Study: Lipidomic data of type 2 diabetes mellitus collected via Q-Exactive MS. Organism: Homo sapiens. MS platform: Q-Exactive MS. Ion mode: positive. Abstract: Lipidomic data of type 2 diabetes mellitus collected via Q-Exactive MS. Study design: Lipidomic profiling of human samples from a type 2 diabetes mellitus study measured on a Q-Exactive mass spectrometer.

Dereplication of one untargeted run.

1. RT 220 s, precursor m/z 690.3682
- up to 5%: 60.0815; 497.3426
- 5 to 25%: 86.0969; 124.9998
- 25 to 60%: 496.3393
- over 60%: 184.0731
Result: Unknown.

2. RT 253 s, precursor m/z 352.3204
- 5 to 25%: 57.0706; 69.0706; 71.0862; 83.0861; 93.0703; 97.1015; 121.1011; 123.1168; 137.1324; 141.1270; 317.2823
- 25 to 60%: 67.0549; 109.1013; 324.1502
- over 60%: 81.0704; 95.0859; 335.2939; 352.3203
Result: Main product ions: 123.1168 C9H15+, 109.1013 C8H13+, 95.0859 C7H11+, 81.0704 C6H9+, 69.0706 C5H9+, 67.0549 C5H7+. C22H42NO2+; most likely C22H38O2 as [M+NH4]+. No structure assigned. Likely class: Fatty Acyls.

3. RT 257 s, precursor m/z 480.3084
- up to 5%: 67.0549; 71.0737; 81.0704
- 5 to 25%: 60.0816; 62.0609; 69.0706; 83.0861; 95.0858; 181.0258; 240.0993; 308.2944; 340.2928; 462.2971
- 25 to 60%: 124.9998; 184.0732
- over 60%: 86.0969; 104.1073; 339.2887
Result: Peaks explained: 184.0732 C5H15NO4P+, 181.0258 C5H10O5P+, 124.9998 C2H6O4P+, 104.1073 C5H14NO+, 86.0969 C5H12N+, 62.0609 C2H8NO+. Composition C23H47NO7P+; not identified further. Likely class: Glycerophospholipids.

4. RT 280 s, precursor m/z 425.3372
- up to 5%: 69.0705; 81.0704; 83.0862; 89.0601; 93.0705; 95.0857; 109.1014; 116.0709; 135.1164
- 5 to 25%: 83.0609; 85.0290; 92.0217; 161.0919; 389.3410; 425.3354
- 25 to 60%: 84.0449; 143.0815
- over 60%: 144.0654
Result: Main product ions: 144.0654 C6H10NO3+, 143.0815 C6H11N2O2+, 84.0449 C4H6NO+, 83.0609 C4H7N2+. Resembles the [M+H]+ spectrum of FA 18:1 amide of glutamine (m/z 411.3217); the precursor differs by +CH2. So [M+H]+ of C24H44N2O4. Most simply one more CH2 (methylated form or homolog), position undetermined. Treat the relationship as a lead only.

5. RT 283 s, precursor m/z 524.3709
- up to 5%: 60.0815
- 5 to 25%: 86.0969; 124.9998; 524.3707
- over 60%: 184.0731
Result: Composition C26H55NO7P+; not identified further. Likely class: Glycerophospholipids.

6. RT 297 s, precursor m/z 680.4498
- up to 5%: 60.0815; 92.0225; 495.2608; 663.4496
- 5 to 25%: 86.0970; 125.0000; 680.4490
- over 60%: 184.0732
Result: Composition C34H67NO10P+; not identified further.

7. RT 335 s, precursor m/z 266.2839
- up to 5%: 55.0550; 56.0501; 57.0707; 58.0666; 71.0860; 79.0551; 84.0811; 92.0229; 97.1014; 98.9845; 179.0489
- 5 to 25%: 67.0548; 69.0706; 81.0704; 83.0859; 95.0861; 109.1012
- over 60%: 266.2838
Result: Fragment formulas: 109.1012 C8H13+, 95.0861 C7H11+, 83.0859 C6H11+, 81.0704 C6H9+, 69.0706 C5H9+, 67.0548 C5H7+. Composition C18H36N+; not identified further.

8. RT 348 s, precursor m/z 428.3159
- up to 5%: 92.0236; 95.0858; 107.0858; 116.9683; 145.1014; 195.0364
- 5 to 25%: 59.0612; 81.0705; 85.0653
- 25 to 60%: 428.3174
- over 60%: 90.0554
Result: Composition C27H42NO3+; not identified further. Likely class: Steroids and steroid derivatives.
Candidates for C27H45NO5 [M+H-2H2O]+, with the chance of each: Ala-HDCA, CC(NC(=O)CCC(C)C1CCC2C3CC(O)C4CC(O)CCC4(C)C3CCC12C)C(=O)O (in silico) (0.12) | COC1CCC2(C)C(C1)CC(O)C1C2CCC2(C)C(C(C)CCC(=O)NCC(=O)O)CCC12 (0.10) | COC1CC2CC(O)CCC2(C)C2CCC3(C)C(C(C)CCC(=O)NCC(=O)O)CCC3C12 (0.04) | other (0.74)
